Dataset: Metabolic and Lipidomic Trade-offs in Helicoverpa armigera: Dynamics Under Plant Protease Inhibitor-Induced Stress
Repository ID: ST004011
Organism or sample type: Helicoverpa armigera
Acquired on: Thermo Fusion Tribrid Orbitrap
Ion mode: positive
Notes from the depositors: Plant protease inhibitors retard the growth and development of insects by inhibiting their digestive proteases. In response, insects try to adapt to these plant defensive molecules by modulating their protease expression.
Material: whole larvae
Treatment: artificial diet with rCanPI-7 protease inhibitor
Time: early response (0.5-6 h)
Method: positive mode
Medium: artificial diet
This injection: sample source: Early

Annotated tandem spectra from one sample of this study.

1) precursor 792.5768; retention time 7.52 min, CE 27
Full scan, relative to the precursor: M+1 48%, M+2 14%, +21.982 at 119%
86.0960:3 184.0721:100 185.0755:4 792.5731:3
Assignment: No confident match or formula.

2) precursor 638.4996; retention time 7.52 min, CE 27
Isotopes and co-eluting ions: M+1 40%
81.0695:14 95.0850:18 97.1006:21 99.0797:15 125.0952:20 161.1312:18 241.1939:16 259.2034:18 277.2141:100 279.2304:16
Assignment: Best ion formula, uncertain: C37H68NO7+. (p = 0.79).
Peak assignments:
- 81.0695 C6H9+
- 95.0850 C7H11+
- 97.1006 C7H13+
- 99.0797 C6H11O+
- 125.0952 C8H13O+
- 161.1312 C12H17+
- 241.1939 C18H25+
- 259.2034 C18H27O+
- 277.2141 C18H29O2+
- 279.2304 C18H31O2+

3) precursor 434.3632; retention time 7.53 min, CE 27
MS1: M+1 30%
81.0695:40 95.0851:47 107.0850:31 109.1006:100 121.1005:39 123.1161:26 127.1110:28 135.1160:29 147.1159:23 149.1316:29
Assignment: Ion C27H48NO3+, likely [M+NH4]+ of C27H44O3; structure open. Likely class: Prenol lipids. (p = 0.75).
Peak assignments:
- 81.0695 C6H9+
- 95.0851 C7H11+
- 107.0850 C8H11+
- 109.1006 C8H13+
- 121.1005 C9H13+
- 123.1161 C9H15+
- 127.1110 C8H15O+
- 135.1160 C10H15+
- 147.1159 C11H15+
- 149.1316 C11H17+
Candidates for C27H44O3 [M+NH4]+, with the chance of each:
- Secalciferol, C=C1CCC(O)CC1=CC=C1CCCC2(C)C1CCC2C(C)CCC(O)C(C)(C)O, p=11%
- something else, p=89%

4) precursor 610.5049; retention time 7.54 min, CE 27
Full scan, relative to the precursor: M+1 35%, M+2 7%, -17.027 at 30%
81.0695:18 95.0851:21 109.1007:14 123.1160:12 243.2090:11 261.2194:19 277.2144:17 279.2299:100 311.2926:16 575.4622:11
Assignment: Best ion formula, uncertain: C36H68NO6+. (p = 0.55).
Peak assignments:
- 81.0695 C6H9+
- 95.0851 C7H11+
- 109.1007 C8H13+
- 123.1160 C9H15+
- 243.2090 C18H27+
- 261.2194 C18H29O+
- 277.2144 C18H29O2+
- 279.2299 C18H31O2+
- 311.2926 C20H39O2+
- 575.4622 C36H63O5+ (H2O + NH3 lost)

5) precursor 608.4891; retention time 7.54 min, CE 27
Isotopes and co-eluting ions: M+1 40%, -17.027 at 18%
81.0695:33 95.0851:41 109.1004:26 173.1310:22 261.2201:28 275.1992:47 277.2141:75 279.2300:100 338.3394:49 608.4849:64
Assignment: Best ion formula, uncertain: C36H66NO6+. (p = 0.89).
Peak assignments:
- 81.0695 C6H9+
- 95.0851 C7H11+
- 109.1004 C8H13+
- 173.1310 C13H17+
- 261.2201 C18H29O+
- 275.1992 C18H27O2+
- 277.2141 C18H29O2+
- 279.2300 C18H31O2+
- 338.3394 C22H44NO+
- 608.4849 C36H66NO6+ precursor
